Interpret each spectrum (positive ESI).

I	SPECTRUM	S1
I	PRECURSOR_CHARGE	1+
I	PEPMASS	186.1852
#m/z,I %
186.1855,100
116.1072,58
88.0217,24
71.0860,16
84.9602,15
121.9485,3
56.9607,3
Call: C11H24NO+; most likely C11H23NO as [M+H]+. No structure assigned. Estimated probability 0.99. Observed at 5.6 min.
Peak formulas, by exact mass: 186.1855 = C11H24NO+ (precursor) | 116.1072 = C6H14NO+ (loss of C5H10) | 71.0860 = C5H11+
Candidates for C11H23NO [M+H]+, with the chance of each: CCC(C)CNC(=O)C(C)C(C)C (in silico) 12% | N-[(2S)-2-methylbutyl]hexanamide, CCCCCC(=O)NCC(C)CC 8% | 3-methyl-N-(2-methylbutyl)pentanamide, CCC(C)CNC(=O)CC(C)CC 8% | N-pentylhexanamide, CCCCCNC(=O)CCCCC 7% | other 65%

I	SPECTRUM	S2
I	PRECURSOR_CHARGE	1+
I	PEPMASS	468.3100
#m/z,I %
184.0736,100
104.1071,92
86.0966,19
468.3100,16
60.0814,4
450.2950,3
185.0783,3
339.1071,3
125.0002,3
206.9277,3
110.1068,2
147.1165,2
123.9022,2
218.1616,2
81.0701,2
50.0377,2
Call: Fragments are those of a lysophosphatidylcholine. Mass fits LPC 14:0, C22H46NO7P, as [M+H]+. Observed at 5.6 min.
Peak formulas, by exact mass: 468.3100 = C22H47NO7P+ (precursor) | 184.0736 = C5H15NO4P+ | 104.1071 = C5H14NO+ | 86.0966 = C5H12N+ | 60.0814 = C3H10N+

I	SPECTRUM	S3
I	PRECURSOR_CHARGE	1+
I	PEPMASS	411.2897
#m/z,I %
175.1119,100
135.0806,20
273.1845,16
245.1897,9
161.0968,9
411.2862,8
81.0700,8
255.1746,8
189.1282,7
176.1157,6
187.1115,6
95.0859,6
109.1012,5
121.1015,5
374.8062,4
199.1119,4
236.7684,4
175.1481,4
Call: The ion is C27H39O3+. Estimated probability 0.97. Observed at 5.6 min.
Peak formulas, by exact mass: 411.2862 = C27H39O3+ (precursor) | 273.1845 = C18H25O2+ | 255.1746 = C18H23O+ | 245.1897 = C17H25O+ | 199.1119 = C14H15O+ | 189.1282 = C13H17O+ | 187.1115 = C13H15O+ | 175.1119 = C12H15O+ | 161.0968 = C11H13O+ | 135.0806 = C9H11O+ | 121.1015 = C9H13+ | 109.1012 = C8H13+ | 95.0859 = C7H11+ | 81.0700 = C6H9+

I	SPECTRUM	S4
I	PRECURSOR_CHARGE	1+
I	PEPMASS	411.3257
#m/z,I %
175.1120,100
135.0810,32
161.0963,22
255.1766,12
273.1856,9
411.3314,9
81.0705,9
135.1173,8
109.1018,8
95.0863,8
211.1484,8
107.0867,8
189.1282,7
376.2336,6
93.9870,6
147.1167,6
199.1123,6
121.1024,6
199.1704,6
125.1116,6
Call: The ion is C28H43O2+. Class: Prenol lipids. Estimated probability 1.00. Observed at 5.6 min.
Peak formulas, by exact mass: 273.1856 = C18H25O2+ | 211.1484 = C16H19+ | 199.1704 = C12H23O2+ | 199.1123 = C14H15O+ | 189.1282 = C13H17O+ | 175.1120 = C12H15O+ | 161.0963 = C11H13O+ | 147.1167 = C11H15+ | 135.1173 = C10H15+ | 135.0810 = C9H11O+ | 109.1018 = C8H13+ | 107.0867 = C8H11+ | 95.0863 = C7H11+ | 81.0705 = C6H9+

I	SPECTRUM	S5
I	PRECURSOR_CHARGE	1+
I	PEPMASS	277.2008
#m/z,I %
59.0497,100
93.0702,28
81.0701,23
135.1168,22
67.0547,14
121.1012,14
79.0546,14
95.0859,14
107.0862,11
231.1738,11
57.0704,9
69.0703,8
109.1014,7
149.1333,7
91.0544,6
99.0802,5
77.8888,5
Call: Ion formula probably C14H29O5+. Estimated probability 0.82. Observed at 5.7 min.
Peak formulas, by exact mass: 149.1333 = C11H17+ | 135.1168 = C10H15+ | 121.1012 = C9H13+ | 109.1014 = C8H13+ | 107.0862 = C8H11+ | 99.0802 = C6H11O+ | 95.0859 = C7H11+ | 93.0702 = C7H9+ | 91.0544 = C7H7+ | 81.0701 = C6H9+ | 79.0546 = C6H7+ | 69.0703 = C5H9+ | 67.0547 = C5H7+ | 59.0497 = C3H7O+ | 57.0704 = C4H9+

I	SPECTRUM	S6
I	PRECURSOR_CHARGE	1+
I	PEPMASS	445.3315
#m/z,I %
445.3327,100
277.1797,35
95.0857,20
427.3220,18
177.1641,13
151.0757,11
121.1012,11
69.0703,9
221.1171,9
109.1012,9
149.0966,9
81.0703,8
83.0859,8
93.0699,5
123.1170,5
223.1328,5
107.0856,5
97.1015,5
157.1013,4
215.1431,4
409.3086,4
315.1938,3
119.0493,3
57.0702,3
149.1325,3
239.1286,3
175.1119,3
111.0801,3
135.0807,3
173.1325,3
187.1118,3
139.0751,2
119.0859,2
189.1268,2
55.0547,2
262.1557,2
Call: The ion is C28H45O4+. Estimated probability 1.00. Observed at 5.7 min.
Peak formulas, by exact mass: 445.3327 = C28H45O4+ (precursor) | 427.3220 = C28H43O3+ (loss of H2O) | 277.1797 = C17H25O3+ | 239.1286 = C13H19O4+ | 223.1328 = C13H19O3+ | 221.1171 = C13H17O3+ | 215.1431 = C15H19O+ | 189.1268 = C13H17O+ | 187.1118 = C13H15O+ | 177.1641 = C13H21+ | 175.1119 = C12H15O+ | 173.1325 = C13H17+ | 157.1013 = C12H13+ | 151.0757 = C9H11O2+ | 149.1325 = C11H17+ | 149.0966 = C10H13O+ | 139.0751 = C8H11O2+ | 135.0807 = C9H11O+ | 123.1170 = C9H15+ | 121.1012 = C9H13+ | 119.0859 = C9H11+ | 119.0493 = C8H7O+ | 111.0801 = C7H11O+ | 109.1012 = C8H13+ | 107.0856 = C8H11+ | 97.1015 = C7H13+ | 95.0857 = C7H11+ | 93.0699 = C7H9+ | 83.0859 = C6H11+ | 81.0703 = C6H9+ | 69.0703 = C5H9+ | 57.0702 = C4H9+ | 55.0547 = C4H7+

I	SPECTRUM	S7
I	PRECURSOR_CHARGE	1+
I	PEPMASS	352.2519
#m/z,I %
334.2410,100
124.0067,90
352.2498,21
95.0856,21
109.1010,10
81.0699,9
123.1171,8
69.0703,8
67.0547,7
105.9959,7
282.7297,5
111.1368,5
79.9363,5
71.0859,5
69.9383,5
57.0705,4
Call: C17H38NO4S+; most likely C17H37NO4S as [M+H]+. No structure assigned. Class: Organic sulfonic acids and derivatives. Estimated probability 0.97. Observed at 5.7 min.
Peak formulas, by exact mass: 352.2498 = C17H38NO4S+ (precursor) | 334.2410 = C17H36NO3S+ (loss of H2O) | 124.0067 = C2H6NO3S+ | 123.1171 = C9H15+ | 109.1010 = C8H13+ | 105.9959 = C2H4NO2S+ | 95.0856 = C7H11+ | 81.0699 = C6H9+ | 71.0859 = C5H11+ | 69.0703 = C5H9+ | 67.0547 = C5H7+ | 57.0705 = C4H9+
Candidates for C17H37NO4S [M+H]+, with the chance of each: Capnine, CC(C)CCCCCCCCCCCC(O)C(N)CS(=O)(=O)O 30% | CCCCCCCCCCCCCCC(O)C(N)CS(=O)(=O)O (in silico) 8% | other 62%

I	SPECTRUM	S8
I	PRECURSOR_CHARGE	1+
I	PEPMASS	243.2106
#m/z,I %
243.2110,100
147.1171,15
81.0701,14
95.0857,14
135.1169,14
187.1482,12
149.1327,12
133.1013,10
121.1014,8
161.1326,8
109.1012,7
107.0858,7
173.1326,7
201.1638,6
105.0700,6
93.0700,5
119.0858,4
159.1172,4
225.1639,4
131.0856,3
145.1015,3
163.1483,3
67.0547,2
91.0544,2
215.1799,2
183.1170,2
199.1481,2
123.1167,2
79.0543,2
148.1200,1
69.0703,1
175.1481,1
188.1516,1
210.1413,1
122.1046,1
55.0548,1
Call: The ion is C18H27+. Estimated probability 1.00. Observed at 5.7 min.
Peak formulas, by exact mass: 243.2110 = C18H27+ (precursor) | 215.1799 = C16H23+ (loss of C2H4) | 201.1638 = C15H21+ (loss of C3H6) | 199.1481 = C15H19+ (loss of C3H8) | 187.1482 = C14H19+ (loss of C4H8) | 175.1481 = C13H19+ (loss of C5H8) | 173.1326 = C13H17+ (loss of C5H10) | 163.1483 = C12H19+ (loss of C6H8) | 161.1326 = C12H17+ (loss of C6H10) | 159.1172 = C12H15+ (loss of C6H12) | 149.1327 = C11H17+ (loss of C7H10) | 147.1171 = C11H15+ (loss of C7H12) | 145.1015 = C11H13+ (loss of C7H14) | 135.1169 = C10H15+ | 133.1013 = C10H13+ | 131.0856 = C10H11+ | 123.1167 = C9H15+ | 121.1014 = C9H13+ | 119.0858 = C9H11+ | 109.1012 = C8H13+ | 107.0858 = C8H11+ | 105.0700 = C8H9+ | 95.0857 = C7H11+ | 93.0700 = C7H9+ | 91.0544 = C7H7+ | 81.0701 = C6H9+ | 79.0543 = C6H7+ | 69.0703 = C5H9+ | 67.0547 = C5H7+

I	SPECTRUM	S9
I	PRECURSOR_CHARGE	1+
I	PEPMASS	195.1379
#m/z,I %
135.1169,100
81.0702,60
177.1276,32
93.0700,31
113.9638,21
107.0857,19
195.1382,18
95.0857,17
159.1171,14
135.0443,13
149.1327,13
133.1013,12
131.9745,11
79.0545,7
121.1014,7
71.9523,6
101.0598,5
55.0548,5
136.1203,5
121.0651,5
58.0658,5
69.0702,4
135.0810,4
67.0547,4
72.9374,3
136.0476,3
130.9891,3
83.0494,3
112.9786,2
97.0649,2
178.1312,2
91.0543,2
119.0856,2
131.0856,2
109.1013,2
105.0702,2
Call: The ion is C12H19O2+. Class: Lactones. Estimated probability 1.00. Observed at 5.7 min.
Peak formulas, by exact mass: 195.1382 = C12H19O2+ (precursor) | 177.1276 = C12H17O+ (loss of H2O) | 159.1171 = C12H15+ (loss of 2 H2O) | 149.1327 = C11H17+ (loss of CH2O2) | 135.1169 = C10H15+ (loss of C2H4O2) | 133.1013 = C10H13+ (loss of C2H6O2) | 121.1014 = C9H13+ (loss of C3H6O2) | 121.0651 = C8H9O+ (loss of C4H10O) | 107.0857 = C8H11+ (loss of C4H8O2) | 101.0598 = C5H9O2+ (loss of C7H10) | 95.0857 = C7H11+ | 93.0700 = C7H9+ | 81.0702 = C6H9+ | 79.0545 = C6H7+ | 69.0702 = C5H9+ | 55.0548 = C4H7+

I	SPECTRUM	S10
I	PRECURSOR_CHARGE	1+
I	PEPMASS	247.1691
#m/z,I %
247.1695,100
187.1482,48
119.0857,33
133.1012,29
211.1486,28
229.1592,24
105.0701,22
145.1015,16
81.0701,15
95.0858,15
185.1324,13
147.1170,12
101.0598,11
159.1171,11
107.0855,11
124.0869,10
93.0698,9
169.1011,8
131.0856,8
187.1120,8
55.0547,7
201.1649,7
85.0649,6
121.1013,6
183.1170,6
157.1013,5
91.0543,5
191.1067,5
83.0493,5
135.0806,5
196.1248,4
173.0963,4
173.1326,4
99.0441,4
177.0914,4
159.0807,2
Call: The ion is C16H23O2+. Estimated probability 1.00. Observed at 5.7 min.
Peak formulas, by exact mass: 247.1695 = C16H23O2+ (precursor) | 229.1592 = C16H21O+ (loss of H2O) | 211.1486 = C16H19+ (loss of 2 H2O) | 201.1649 = C15H21+ (loss of CH2O2) | 191.1067 = C12H15O2+ (loss of C4H8) | 187.1482 = C14H19+ (loss of C2H4O2) | 187.1120 = C13H15O+ (loss of C3H8O) | 185.1324 = C14H17+ (loss of C2H6O2) | 183.1170 = C14H15+ (loss of C2H8O2) | 177.0914 = C11H13O2+ (loss of C5H10) | 173.1326 = C13H17+ (loss of C3H6O2) | 173.0963 = C12H13O+ (loss of C4H10O) | 169.1011 = C13H13+ (loss of C3H10O2) | 159.1171 = C12H15+ (loss of C4H8O2) | 159.0807 = C11H11O+ (loss of C5H12O) | 157.1013 = C12H13+ (loss of C4H10O2) | 147.1170 = C11H15+ | 145.1015 = C11H13+ | 135.0806 = C9H11O+ | 133.1012 = C10H13+ | 131.0856 = C10H11+ | 121.1013 = C9H13+ | 119.0857 = C9H11+ | 107.0855 = C8H11+ | 105.0701 = C8H9+ | 101.0598 = C5H9O2+ | 99.0441 = C5H7O2+ | 95.0858 = C7H11+ | 93.0698 = C7H9+ | 91.0543 = C7H7+ | 85.0649 = C5H9O+ | 83.0493 = C5H7O+ | 81.0701 = C6H9+ | 55.0547 = C4H7+

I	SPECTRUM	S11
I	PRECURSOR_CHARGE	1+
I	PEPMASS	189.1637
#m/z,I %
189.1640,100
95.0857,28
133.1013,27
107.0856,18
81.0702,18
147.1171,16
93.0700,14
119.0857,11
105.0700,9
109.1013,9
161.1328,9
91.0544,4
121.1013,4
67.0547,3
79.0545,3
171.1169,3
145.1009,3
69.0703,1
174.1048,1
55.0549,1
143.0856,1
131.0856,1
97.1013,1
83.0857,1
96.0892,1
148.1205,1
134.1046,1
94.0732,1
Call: The ion is C14H21+. Estimated probability 1.00. Observed at 5.7 min.
Peak formulas, by exact mass: 189.1640 = C14H21+ (precursor) | 161.1328 = C12H17+ (loss of C2H4) | 147.1171 = C11H15+ (loss of C3H6) | 145.1009 = C11H13+ (loss of C3H8) | 133.1013 = C10H13+ (loss of C4H8) | 121.1013 = C9H13+ (loss of C5H8) | 119.0857 = C9H11+ (loss of C5H10) | 109.1013 = C8H13+ (loss of C6H8) | 107.0856 = C8H11+ (loss of C6H10) | 105.0700 = C8H9+ (loss of C6H12) | 95.0857 = C7H11+ (loss of C7H10) | 93.0700 = C7H9+ (loss of C7H12) | 91.0544 = C7H7+ (loss of C7H14) | 81.0702 = C6H9+ | 79.0545 = C6H7+ | 69.0703 = C5H9+ | 67.0547 = C5H7+ | 55.0549 = C4H7+

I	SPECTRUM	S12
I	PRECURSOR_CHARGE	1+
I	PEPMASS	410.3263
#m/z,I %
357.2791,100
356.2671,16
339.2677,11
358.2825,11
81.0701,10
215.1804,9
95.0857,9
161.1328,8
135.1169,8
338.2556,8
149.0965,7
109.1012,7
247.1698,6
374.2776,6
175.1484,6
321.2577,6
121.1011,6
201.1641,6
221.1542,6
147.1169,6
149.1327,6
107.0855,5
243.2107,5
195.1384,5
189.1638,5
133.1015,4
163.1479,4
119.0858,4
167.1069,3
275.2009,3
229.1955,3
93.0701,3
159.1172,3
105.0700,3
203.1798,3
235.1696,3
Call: Formula C24H40O4, ion [M+NH4]+. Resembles Deoxycholic acid (OC(=O)CCC(C)C1CCC2C3CCC4CC(O)CCC4(C)C3CC(O)C12C) but not peak for peak; possibly an isomer. The spectrum does not separate it from ChenoDeoxyCholic acid (CC(CCC(=O)O)C1CCC2C3C(O)CC4CC(O)CCC4(C)C3CCC12C). (Steroids and steroid derivatives). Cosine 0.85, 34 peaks. Observed at 5.8 min.
Peak formulas, by exact mass: 357.2791 = C24H37O2+ (loss of 2 H2O + NH3) | 339.2677 = C24H35O+ (loss of H9NO3) | 321.2577 = C24H33+ (loss of H11NO4) | 221.1542 = C14H21O2+ | 215.1804 = C16H23+ | 201.1641 = C15H21+ | 195.1384 = C12H19O2+ | 189.1638 = C14H21+ | 175.1484 = C13H19+ | 163.1479 = C12H19+ | 161.1328 = C12H17+ | 159.1172 = C12H15+ | 149.1327 = C11H17+ | 147.1169 = C11H15+ | 135.1169 = C10H15+ | 133.1015 = C10H13+ | 121.1011 = C9H13+ | 119.0858 = C9H11+ | 109.1012 = C8H13+ | 107.0855 = C8H11+ | 105.0700 = C8H9+ | 95.0857 = C7H11+ | 93.0701 = C7H9+ | 81.0701 = C6H9+

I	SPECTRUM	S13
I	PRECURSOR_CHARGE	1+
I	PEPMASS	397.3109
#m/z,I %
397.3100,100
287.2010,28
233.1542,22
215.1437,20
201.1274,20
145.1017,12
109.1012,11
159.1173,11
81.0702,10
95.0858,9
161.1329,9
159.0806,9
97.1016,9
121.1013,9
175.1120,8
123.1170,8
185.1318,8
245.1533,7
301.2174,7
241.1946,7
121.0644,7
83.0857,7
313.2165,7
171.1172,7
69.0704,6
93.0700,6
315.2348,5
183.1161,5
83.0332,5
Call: The ion is C27H41O2+. Estimated probability 0.98. Observed at 5.8 min.
Peak formulas, by exact mass: 397.3100 = C27H41O2+ (precursor) | 313.2165 = C21H29O2+ (loss of C6H12) | 301.2174 = C20H29O2+ (loss of C7H12) | 287.2010 = C19H27O2+ | 245.1533 = C16H21O2+ | 241.1946 = C18H25+ | 233.1542 = C15H21O2+ | 215.1437 = C15H19O+ | 201.1274 = C14H17O+ | 183.1161 = C14H15+ | 175.1120 = C12H15O+ | 171.1172 = C13H15+ | 161.1329 = C12H17+ | 159.1173 = C12H15+ | 159.0806 = C11H11O+ | 145.1017 = C11H13+ | 123.1170 = C9H15+ | 121.1013 = C9H13+ | 121.0644 = C8H9O+ | 109.1012 = C8H13+ | 97.1016 = C7H13+ | 95.0858 = C7H11+ | 93.0700 = C7H9+ | 83.0857 = C6H11+ | 81.0702 = C6H9+ | 69.0704 = C5H9+

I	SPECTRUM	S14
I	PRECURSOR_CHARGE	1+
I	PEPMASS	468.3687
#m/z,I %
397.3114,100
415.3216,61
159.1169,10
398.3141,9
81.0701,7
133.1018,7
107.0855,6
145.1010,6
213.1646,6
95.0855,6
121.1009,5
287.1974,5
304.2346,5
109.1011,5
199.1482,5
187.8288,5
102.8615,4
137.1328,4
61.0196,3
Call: Tentative: trihydroxycholestanoic acid (C27H46O5, [M+NH4]+), CC(CCCC(C)C1CCC2C3C(O)CC4CC(O)CCC4(C)C3CC(O)C12C)C(=O)O, or a close isomer. Compound class: Lipids and lipid-like molecules > Steroids and steroid derivatives. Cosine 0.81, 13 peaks. Observed at 5.8 min.
Peak formulas, by exact mass: 415.3216 = C27H43O3+ (loss of 2 H2O + NH3) | 397.3114 = C27H41O2+ (loss of H9NO3) | 213.1646 = C16H21+ | 199.1482 = C15H19+ | 159.1169 = C12H15+ | 145.1010 = C11H13+ | 133.1018 = C10H13+ | 121.1009 = C9H13+ | 109.1011 = C8H13+ | 107.0855 = C8H11+ | 95.0855 = C7H11+ | 81.0701 = C6H9+

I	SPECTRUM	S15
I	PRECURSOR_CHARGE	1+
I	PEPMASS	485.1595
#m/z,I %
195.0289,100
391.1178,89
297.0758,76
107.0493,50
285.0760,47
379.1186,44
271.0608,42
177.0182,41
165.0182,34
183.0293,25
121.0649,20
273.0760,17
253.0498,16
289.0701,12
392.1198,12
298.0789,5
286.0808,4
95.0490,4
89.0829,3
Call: C29H25O7+; most likely C29H24O7 as [M+H]+. No structure assigned. Class: Diarylheptanoids. Estimated probability 1.00. Observed at 5.8 min.
Peak formulas, by exact mass: 391.1178 = C23H19O6+ (loss of C6H6O) | 379.1186 = C22H19O6+ | 297.0758 = C17H13O5+ | 289.0701 = C15H13O6+ | 285.0760 = C16H13O5+ | 273.0760 = C15H13O5+ | 271.0608 = C15H11O5+ | 253.0498 = C15H9O4+ | 195.0289 = C9H7O5+ | 183.0293 = C8H7O5+ | 177.0182 = C9H5O4+ | 165.0182 = C8H5O4+ | 121.0649 = C8H9O+ | 107.0493 = C7H7O+

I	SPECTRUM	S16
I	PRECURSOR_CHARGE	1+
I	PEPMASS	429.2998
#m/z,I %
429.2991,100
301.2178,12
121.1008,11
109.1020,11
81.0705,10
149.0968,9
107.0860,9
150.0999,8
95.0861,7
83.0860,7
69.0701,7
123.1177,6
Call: Ion formula probably C27H41O4+. Class: Prenol lipids. Estimated probability 0.68. Observed at 5.9 min.
Peak formulas, by exact mass: 429.2991 = C27H41O4+ (precursor) | 301.2178 = C20H29O2+ | 149.0968 = C10H13O+ | 123.1177 = C9H15+ | 121.1008 = C9H13+ | 109.1020 = C8H13+ | 107.0860 = C8H11+ | 95.0861 = C7H11+ | 83.0860 = C6H11+ | 81.0705 = C6H9+ | 69.0701 = C5H9+

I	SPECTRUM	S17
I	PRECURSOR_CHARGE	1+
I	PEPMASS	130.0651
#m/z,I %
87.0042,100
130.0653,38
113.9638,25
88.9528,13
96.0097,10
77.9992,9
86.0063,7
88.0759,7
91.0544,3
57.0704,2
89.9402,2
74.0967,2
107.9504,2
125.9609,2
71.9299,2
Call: Unassigned. Observed at 5.9 min.

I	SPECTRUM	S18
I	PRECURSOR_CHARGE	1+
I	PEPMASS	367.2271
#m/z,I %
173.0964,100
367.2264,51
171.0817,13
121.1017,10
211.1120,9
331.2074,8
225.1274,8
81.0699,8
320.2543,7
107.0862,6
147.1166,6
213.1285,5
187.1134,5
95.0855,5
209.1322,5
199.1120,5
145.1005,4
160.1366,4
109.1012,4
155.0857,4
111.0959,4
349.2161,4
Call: The ion is C24H31O3+. Class: Steroids and steroid derivatives. Estimated probability 1.00. Observed at 5.9 min.
Peak formulas, by exact mass: 367.2264 = C24H31O3+ (precursor) | 331.2074 = C24H27O+ (loss of 2 H2O) | 225.1274 = C16H17O+ | 213.1285 = C15H17O+ | 211.1120 = C15H15O+ | 209.1322 = C16H17+ | 199.1120 = C14H15O+ | 173.0964 = C12H13O+ | 171.0817 = C12H11O+ | 155.0857 = C12H11+ | 147.1166 = C11H15+ | 145.1005 = C11H13+ | 121.1017 = C9H13+ | 109.1012 = C8H13+ | 107.0862 = C8H11+ | 95.0855 = C7H11+ | 81.0699 = C6H9+

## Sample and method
Organism: Rattus norvegicus
Instrument: Q Exactive
Preparation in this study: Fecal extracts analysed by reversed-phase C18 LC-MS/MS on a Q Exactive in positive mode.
Material: feces
Setting: normal light-dark cycle
Treatment: control diet
Title: ONR Primary - Rat - fecal
